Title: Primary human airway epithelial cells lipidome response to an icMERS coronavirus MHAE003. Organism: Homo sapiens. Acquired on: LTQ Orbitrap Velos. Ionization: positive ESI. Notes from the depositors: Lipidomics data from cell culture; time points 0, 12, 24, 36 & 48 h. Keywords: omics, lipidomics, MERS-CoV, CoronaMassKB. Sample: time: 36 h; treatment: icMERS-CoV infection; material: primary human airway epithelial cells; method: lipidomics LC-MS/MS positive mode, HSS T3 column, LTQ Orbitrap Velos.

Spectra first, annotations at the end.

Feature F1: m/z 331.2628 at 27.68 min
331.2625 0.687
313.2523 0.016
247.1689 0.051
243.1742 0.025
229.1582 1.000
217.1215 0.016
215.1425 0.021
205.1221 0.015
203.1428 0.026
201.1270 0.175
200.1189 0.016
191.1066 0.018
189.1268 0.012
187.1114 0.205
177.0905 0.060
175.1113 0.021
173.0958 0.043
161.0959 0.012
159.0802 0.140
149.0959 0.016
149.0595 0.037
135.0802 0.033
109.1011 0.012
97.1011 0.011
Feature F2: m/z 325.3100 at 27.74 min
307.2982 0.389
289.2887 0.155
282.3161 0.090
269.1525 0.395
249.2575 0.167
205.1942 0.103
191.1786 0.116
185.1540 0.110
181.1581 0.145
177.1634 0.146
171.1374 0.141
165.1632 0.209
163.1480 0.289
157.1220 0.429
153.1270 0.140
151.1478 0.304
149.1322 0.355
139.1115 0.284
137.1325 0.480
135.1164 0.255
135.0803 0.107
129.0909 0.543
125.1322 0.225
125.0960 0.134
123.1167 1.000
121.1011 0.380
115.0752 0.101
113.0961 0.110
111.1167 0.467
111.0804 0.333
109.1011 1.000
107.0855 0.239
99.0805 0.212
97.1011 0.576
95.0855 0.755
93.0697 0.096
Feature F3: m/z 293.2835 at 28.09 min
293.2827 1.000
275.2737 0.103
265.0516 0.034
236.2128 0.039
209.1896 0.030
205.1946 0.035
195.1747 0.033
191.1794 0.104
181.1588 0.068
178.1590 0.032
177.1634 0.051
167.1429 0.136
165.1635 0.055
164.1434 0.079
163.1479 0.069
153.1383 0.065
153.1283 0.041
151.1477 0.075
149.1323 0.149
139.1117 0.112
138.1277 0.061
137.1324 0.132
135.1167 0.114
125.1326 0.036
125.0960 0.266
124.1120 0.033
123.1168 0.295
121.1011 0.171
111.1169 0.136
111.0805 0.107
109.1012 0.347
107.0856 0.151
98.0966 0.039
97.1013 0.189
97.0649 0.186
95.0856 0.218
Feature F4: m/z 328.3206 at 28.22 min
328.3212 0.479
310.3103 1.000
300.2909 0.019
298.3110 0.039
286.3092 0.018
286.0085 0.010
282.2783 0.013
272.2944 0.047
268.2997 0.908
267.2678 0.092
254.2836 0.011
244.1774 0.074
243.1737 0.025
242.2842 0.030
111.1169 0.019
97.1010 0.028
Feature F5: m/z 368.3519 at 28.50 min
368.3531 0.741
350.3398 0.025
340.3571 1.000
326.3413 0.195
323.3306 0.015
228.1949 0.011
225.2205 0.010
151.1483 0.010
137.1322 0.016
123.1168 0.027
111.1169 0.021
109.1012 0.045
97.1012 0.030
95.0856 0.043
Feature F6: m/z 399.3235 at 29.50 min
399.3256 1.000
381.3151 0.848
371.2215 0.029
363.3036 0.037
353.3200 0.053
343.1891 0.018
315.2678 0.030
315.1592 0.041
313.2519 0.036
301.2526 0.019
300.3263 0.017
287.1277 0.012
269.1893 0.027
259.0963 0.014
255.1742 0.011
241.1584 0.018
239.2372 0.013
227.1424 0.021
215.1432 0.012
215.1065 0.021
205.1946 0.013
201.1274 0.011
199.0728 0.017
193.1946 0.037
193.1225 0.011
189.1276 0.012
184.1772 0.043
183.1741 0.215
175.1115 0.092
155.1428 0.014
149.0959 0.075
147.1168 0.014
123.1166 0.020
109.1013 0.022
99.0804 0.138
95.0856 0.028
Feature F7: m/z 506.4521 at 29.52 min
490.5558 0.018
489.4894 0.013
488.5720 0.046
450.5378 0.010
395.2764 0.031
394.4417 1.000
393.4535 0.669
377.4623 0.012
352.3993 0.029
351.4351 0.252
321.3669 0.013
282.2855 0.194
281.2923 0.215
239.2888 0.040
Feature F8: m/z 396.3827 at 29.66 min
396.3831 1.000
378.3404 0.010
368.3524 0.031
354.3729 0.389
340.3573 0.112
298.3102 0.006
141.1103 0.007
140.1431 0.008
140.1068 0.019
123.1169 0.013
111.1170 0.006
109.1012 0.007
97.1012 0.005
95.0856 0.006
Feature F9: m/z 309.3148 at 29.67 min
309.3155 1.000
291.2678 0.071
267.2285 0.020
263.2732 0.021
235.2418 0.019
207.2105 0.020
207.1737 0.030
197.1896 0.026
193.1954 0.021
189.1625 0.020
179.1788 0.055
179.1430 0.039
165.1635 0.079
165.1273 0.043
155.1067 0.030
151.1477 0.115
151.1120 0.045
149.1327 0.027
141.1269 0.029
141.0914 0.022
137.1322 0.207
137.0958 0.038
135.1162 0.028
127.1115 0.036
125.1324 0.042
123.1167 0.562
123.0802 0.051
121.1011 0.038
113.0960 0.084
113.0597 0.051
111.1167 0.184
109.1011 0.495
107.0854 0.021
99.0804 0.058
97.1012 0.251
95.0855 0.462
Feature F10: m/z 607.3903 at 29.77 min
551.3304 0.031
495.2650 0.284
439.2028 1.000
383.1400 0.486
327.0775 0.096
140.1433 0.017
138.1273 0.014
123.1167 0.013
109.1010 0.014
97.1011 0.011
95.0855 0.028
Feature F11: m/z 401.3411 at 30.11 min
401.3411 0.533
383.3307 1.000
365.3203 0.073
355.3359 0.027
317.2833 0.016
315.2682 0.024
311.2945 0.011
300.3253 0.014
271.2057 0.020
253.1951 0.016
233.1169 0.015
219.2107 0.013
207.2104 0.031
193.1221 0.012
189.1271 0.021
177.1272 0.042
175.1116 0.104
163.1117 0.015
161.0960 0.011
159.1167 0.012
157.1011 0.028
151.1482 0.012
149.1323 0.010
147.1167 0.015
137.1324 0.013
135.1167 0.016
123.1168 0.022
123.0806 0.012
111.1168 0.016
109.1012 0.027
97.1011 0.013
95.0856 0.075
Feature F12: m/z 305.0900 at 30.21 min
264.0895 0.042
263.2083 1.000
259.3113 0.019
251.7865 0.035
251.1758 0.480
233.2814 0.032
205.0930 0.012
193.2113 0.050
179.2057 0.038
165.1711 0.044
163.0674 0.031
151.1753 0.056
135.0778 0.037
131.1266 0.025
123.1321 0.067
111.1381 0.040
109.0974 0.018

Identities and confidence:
F1 (331.2628): Ion formula C22H35O2+; adduct and structure open. (p = 0.98).
Assigned peaks: 159.0802 = C11H11O+ | 173.0958 = C12H13O+ | 177.0905 = C11H13O2+ | 187.1114 = C13H15O+ | 201.1270 = C14H17O+ | 229.1582 = C16H21O+ | 247.1689 = C16H23O2+ | 331.2625 = C22H35O2+ precursor
F2 (325.3100): C21H41O2+; most likely C21H40O2 as [M+H]+. No structure assigned.
Assigned peaks: 93.0697 = C7H9+ | 95.0855 = C7H11+ | 97.1011 = C7H13+ | 99.0805 = C6H11O+ | 107.0855 = C8H11+ | 109.1011 = C8H13+ | 111.0804 = C7H11O+ | 111.1167 = C8H15+ | 113.0961 = C7H13O+ | 115.0752 = C6H11O2+ | 121.1011 = C9H13+ | 123.1167 = C9H15+ | 125.0960 = C8H13O+ | 125.1322 = C9H17+ | 129.0909 = C7H13O2+ | 135.1164 = C10H15+ | 137.1325 = C10H17+ | 139.1115 = C9H15O+ | 149.1322 = C11H17+ | 151.1478 = C11H19+ | 153.1270 = C10H17O+ | 157.1220 = C9H17O2+ | 163.1480 = C12H19+ | 165.1632 = C12H21+ | 171.1374 = C10H19O2+ | 177.1634 = C13H21+ | 181.1581 = C12H21O+ | 185.1540 = C11H21O2+ | 249.2575 = C18H33+ | 289.2887 = C21H37+ | 307.2982 = C21H39O+
F3 (293.2835): Ion formula C20H37O+; adduct and structure open.
Assigned peaks: 95.0856 = C7H11+ | 97.0649 = C6H9O+ | 97.1013 = C7H13+ | 107.0856 = C8H11+ | 109.1012 = C8H13+ | 111.0805 = C7H11O+ | 111.1169 = C8H15+ | 121.1011 = C9H13+ | 123.1168 = C9H15+ | 125.0960 = C8H13O+ | 125.1326 = C9H17+ | 135.1167 = C10H15+ | 137.1324 = C10H17+ | 139.1117 = C9H15O+ | 149.1323 = C11H17+ | 151.1477 = C11H19+ | 153.1283 = C10H17O+ | 163.1479 = C12H19+ | 165.1635 = C12H21+ | 167.1429 = C11H19O+ | 177.1634 = C13H21+ | 181.1588 = C12H21O+ | 191.1794 = C14H23+ | 195.1747 = C13H23O+ | 205.1946 = C15H25+ | 209.1896 = C14H25O+ | 275.2737 = C20H35+ | 293.2827 = C20H37O+ precursor
F4 (328.3206): C20H42NO2+; most likely C20H41NO2 as [M+H]+. No structure assigned.
Candidates for C20H41NO2 [M+H]+, with the chance of each: 10% N-[(2S,3R)-3-hydroxyoctadecan-2-yl]acetamide, CCCCCCCCCCCCCCCC(O)C(C)NC(C)=O | 7% N-(18-hydroxyoctadecyl)acetamide, CC(=O)NCCCCCCCCCCCCCCCCCCO | 4% NAE 18:0, CCCCCCCCCCCCCCCCCC(=O)NCCO | 79% none of these
Assigned peaks: 267.2678 = C18H35O+ | 268.2997 = C18H38N+ | 272.2944 = C17H38NO+ | 310.3103 = C20H40NO+ | 328.3212 = C20H42NO2+ precursor
F5 (368.3519): Ion formula probably C23H46NO2+.
Assigned peaks: 95.0856 = C7H11+ | 109.1012 = C8H13+ | 326.3413 = C21H44NO+ | 340.3571 = C22H46NO+ | 368.3531 = C23H46NO2+ precursor
F6 (399.3235): Ion formula probably C27H43O2+.
Assigned peaks: 99.0804 = C6H11O+ | 149.0959 = C10H13O+ | 175.1115 = C12H15O+ | 183.1741 = C12H23O+ | 193.1946 = C14H25+ | 313.2519 = C22H33O+ | 353.3200 = C26H41+ | 363.3036 = C27H39+ | 381.3151 = C27H41O+ | 399.3256 = C27H43O2+ precursor
F7 (506.4521): Not annotated.
F8 (396.3827): Ion formula C25H50NO2+; adduct and structure open. (p = 0.98).
Assigned peaks: 140.1068 = C8H14NO+ | 340.3573 = C22H46NO+ | 354.3729 = C23H48NO+ | 368.3524 = C23H46NO2+ | 396.3831 = C25H50NO2+ precursor
F9 (309.3148): Ion formula C21H41O+; adduct and structure open.
Assigned peaks: 95.0855 = C7H11+ | 97.1012 = C7H13+ | 99.0804 = C6H11O+ | 109.1011 = C8H13+ | 111.1167 = C8H15+ | 113.0960 = C7H13O+ | 121.1011 = C9H13+ | 123.1167 = C9H15+ | 125.1324 = C9H17+ | 127.1115 = C8H15O+ | 135.1162 = C10H15+ | 137.1322 = C10H17+ | 141.1269 = C9H17O+ | 149.1327 = C11H17+ | 151.1477 = C11H19+ | 165.1635 = C12H21+ | 179.1788 = C13H23+ | 197.1896 = C13H25O+ | 309.3155 = C21H41O+ precursor
F10 (607.3903): C38H56O4P+; most likely C38H55O4P as [M+H]+. No structure assigned. (p = 0.97).
Candidates for C38H55O4P [M+H]+, with the chance of each: 16% CC(C)(C)c1ccc(OP(=O)(Oc2ccc(C(C)(C)C)cc2C(C)(C)C)Oc2ccc(C(C)(C)C)cc2C(C)(C)C)cc1 (in silico) | 5% (2-tert-butylphenyl) bis(2,4-ditert-butylphenyl) phosphate, CC(C)(C)c1ccc(OP(=O)(Oc2ccccc2C(C)(C)C)Oc2ccc(C(C)(C)C)cc2C(C)(C)C)c(C(C)(C)C)c1 | 79% none of these
Assigned peaks: 327.0775 = C18H16O4P+ | 383.1400 = C22H24O4P+ | 439.2028 = C26H32O4P+ | 495.2650 = C30H40O4P+
F11 (401.3411): Ion formula C27H45O2+; adduct and structure open.
Assigned peaks: 95.0856 = C7H11+ | 175.1116 = C12H15O+ | 177.1272 = C12H17O+ | 365.3203 = C27H41+ | 383.3307 = C27H43O+ | 401.3411 = C27H45O2+ precursor
F12 (305.0900): No annotation.
